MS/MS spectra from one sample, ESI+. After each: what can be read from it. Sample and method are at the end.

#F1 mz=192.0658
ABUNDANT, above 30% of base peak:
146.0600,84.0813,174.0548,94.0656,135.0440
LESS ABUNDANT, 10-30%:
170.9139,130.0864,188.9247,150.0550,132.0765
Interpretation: Ion formula C10H10NO3+; adduct and structure open. Possibly formed in the source. Confidence 0.91. RT 30 s.
Fragment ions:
94.0656 = C6H8N+ (loss of C4H2O3)
135.0440 = C8H7O2+ (loss of C2H3NO)
146.0600 = C9H8NO+ (loss of CH2O2)
150.0550 = C8H8NO2+ (loss of C2H2O)
174.0548 = C10H8NO2+ (loss of H2O)

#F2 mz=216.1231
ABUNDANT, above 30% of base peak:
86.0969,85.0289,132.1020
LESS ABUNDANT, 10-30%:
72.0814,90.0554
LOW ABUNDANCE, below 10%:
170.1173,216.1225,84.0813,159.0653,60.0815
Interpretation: Ion C10H18NO4+, likely [M+H]+ of C10H17NO4; structure open. Confidence 0.95. RT 42 s.
Candidates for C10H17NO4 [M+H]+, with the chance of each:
4-methyl-2-(4-oxobutanoylamino)pentanoic acid, CC(C)CC(NC(=O)CCC=O)C(=O)O (0.28)
CCC(C)C(NC(=O)CCC=O)C(=O)O (in silico) (0.08)
4-methyl-2-(3-oxobutanoylamino)pentanoic acid, CC(=O)CC(=O)NC(CC(C)C)C(=O)O (0.03)
none of these (0.61)
Fragment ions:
60.0815 = C3H10N+
72.0814 = C4H10N+
84.0813 = C5H10N+
85.0289 = C4H5O2+
86.0969 = C5H12N+
90.0554 = C3H8NO2+
132.1020 = C6H14NO2+ (loss of C4H4O2)
159.0653 = C7H11O4+ (loss of C3H7N)
170.1173 = C9H16NO2+ (loss of CH2O2)
216.1225 = precursor

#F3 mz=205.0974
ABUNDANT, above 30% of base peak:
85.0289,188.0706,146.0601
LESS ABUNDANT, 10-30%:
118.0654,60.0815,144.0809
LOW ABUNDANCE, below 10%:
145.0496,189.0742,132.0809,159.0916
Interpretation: Ion formula C11H13N2O2+; adduct and structure open. Class: Indoles and derivatives. Confidence 1.00. RT 53 s.
Fragment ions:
85.0289 = C4H5O2+
118.0654 = C8H8N+ (loss of C3H5NO2)
132.0809 = C9H10N+ (loss of C2H3NO2)
144.0809 = C10H10N+ (loss of CH3NO2)
146.0601 = C9H8NO+ (loss of C2H5NO)
159.0916 = C10H11N2+ (loss of CH2O2)
188.0706 = C11H10NO2+ (loss of NH3)

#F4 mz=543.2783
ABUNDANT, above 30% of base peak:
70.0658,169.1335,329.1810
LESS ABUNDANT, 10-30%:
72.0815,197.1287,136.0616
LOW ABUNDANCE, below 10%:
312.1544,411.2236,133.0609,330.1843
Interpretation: Ion C23H39N6O9+, likely [M+H]+ of C23H38N6O9; structure open. Confidence 0.97. RT 74 s.
Candidates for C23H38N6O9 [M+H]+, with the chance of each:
CC(C)C(N)C(=O)NC(CC(=O)O)C(=O)N1CCCC1C(=O)NC(C(=O)NC(CC(N)=O)C(=O)O)C(C)C (in silico) (0.20)
none of these (0.80)
Fragment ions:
70.0658 = C4H8N+
72.0815 = C4H10N+
133.0609 = C4H9N2O3+
169.1335 = C9H17N2O+
197.1287 = C10H17N2O2+
411.2236 = C19H31N4O6+

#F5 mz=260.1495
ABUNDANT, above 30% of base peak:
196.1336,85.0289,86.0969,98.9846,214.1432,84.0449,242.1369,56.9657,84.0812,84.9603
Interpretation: Ion formula C12H22NO5+; adduct and structure open. Confidence 0.97. RT 110 s.
Fragment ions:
85.0289 = C4H5O2+
196.1336 = C11H18NO2+ (loss of CH2O2 + H2O)

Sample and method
Species: Mus musculus
Instrument: Q Exactive
Study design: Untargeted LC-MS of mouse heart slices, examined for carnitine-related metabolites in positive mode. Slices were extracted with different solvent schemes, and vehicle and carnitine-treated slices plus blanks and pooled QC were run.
Run details: latitude and longitude as deposited: 35.19 N, 97.44 W; extract: aqueous only, no organic extraction; material: heart slices; method: C8 column, positive mode, Q Exactive
Project: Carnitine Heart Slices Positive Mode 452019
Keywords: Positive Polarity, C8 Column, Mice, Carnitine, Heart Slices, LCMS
